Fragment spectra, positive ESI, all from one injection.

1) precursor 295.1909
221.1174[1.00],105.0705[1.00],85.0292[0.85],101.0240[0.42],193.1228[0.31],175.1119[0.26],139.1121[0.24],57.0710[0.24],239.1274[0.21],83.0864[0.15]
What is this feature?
Likely formula C17H26O4 ([M+H]+, ion C17H27O4+). Estimated probability 0.94. Retention 672 s.
Peaks:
239.1274: C13H19O4+ (C4H8 lost)
221.1174: C13H17O3+ (C4H10O lost)
193.1228: C12H17O2+
175.1119: C12H15O+
139.1121: C9H15O+
105.0705: C8H9+
101.0240: C4H5O3+
85.0292: C4H5O2+
83.0864: C6H11+
57.0710: C4H9+

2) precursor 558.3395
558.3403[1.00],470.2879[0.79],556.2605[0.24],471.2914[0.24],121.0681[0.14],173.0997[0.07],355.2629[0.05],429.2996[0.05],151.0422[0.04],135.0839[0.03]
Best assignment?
Likely formula C30H49NO7 ([M+Na]+, ion C30H49NNaO7+). Estimated probability 0.97. Retention 673 s.
Structure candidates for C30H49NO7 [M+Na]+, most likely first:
CCCC(=O)OC1CCC2(C)C(C1)CC(O)C1C2CC(O)C2(C)C(C(C)CCC(=O)NCC(=O)O)CCC12 (in silico): 0.09
CCCC(=O)OC1CC2C(C(O)CC3CC(O)CCC32C)C2CCC(C(C)CCC(=O)NCC(=O)O)C12C (in silico): 0.03
other: 0.88
Peaks:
558.3403: C30H49NNaO7+ (precursor)
470.2879: C26H41NNaO5+ (C4H8O2 lost)
429.2996: C25H42NaO4+
355.2629: C22H36NaO2+

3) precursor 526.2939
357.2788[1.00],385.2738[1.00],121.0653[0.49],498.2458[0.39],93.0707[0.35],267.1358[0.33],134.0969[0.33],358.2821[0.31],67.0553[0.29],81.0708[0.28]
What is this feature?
Fragments are those of a lysophosphatidylethanolamine. Mass fits LPE 22:6, C27H44NO7P, as [M+H]+. Retention 675 s.
Peaks:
385.2738: C25H37O3+
357.2788: C24H37O2+
267.1358: C11H24O5P+
134.0969: C9H12N+
121.0653: C8H9O+
93.0707: C7H9+
81.0708: C6H9+
67.0553: C5H7+

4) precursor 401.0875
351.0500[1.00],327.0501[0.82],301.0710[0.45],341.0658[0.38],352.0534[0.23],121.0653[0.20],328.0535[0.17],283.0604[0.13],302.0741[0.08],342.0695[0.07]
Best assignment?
Likely formula C20H16O9 ([M+H]+, ion C20H17O9+). Estimated probability 0.99. Retention 676 s.
Peaks:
351.0500: C19H11O7+ (CH6O2 lost)
341.0658: C18H13O7+ (C2H4O2 lost)
327.0501: C17H11O7+ (C3H6O2 lost)
301.0710: C16H13O6+
283.0604: C16H11O5+
121.0653: C8H9O+

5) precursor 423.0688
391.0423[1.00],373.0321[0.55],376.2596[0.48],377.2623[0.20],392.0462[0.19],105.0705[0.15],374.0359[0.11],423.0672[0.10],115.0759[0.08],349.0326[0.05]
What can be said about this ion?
Likely formula C20H16O9 ([M+Na]+, ion C20H16NaO9+). Estimated probability 0.94. Retention 677 s.
Peaks:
423.0672: C20H16NaO9+ (precursor)
391.0423: C19H12NaO8+ (CH4O lost)
349.0326: C17H10NaO7+ (C3H6O2 lost)
105.0705: C8H9+

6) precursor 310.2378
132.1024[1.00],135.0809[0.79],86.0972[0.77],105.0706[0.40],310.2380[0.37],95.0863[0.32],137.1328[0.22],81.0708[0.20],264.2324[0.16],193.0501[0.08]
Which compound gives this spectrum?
Likely formula C18H31NO3 ([M+H]+, ion C18H32NO3+). Estimated probability 0.96. Retention 678 s.
Peaks:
310.2380: C18H32NO3+ (precursor)
264.2324: C17H30NO+ (CH2O2 lost)
137.1328: C10H17+
135.0809: C9H11O+
132.1024: C6H14NO2+
105.0706: C8H9+
95.0863: C7H11+
86.0972: C5H12N+
81.0708: C6H9+

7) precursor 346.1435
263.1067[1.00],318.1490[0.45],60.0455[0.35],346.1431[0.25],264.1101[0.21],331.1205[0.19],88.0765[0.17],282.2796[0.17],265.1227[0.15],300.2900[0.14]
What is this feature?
Composition C22H20NO3+; not identified further. Another ion of the same compound would help confirm this. Estimated probability 0.91. Retention 680 s.
Peaks:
346.1431: C22H20NO3+ (precursor)
331.1205: C21H17NO3+•
318.1490: C21H20NO2+ (CO lost)
265.1227: C18H17O2+ (C4H3NO lost)
263.1067: C18H15O2+ (C4H5NO lost)
88.0765: C4H10NO+
60.0455: C2H6NO+

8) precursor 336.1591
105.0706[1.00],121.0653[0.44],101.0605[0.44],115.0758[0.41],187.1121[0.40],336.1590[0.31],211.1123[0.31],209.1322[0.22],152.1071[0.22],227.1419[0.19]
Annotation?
Composition C21H22NO3+; not identified further. Estimated probability 0.99. Retention 682 s.
Peaks:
336.1590: C21H22NO3+ (precursor)
211.1123: C15H15O+
209.1322: C16H17+
187.1121: C13H15O+
152.1071: C9H14NO+
121.0653: C8H9O+
115.0758: C6H11O2+
105.0706: C8H9+
101.0605: C5H9O2+

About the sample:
Source: Fusarium fujikuroi
Instrument: Q Exactive
Treatment: conditioned medium of R. solanacearum GMI1000 (ralsolamycin producer)
Medium: low-nitrogen ICI medium (6 mM NH4NO3)
Material: culture extract
Title: Fusarium
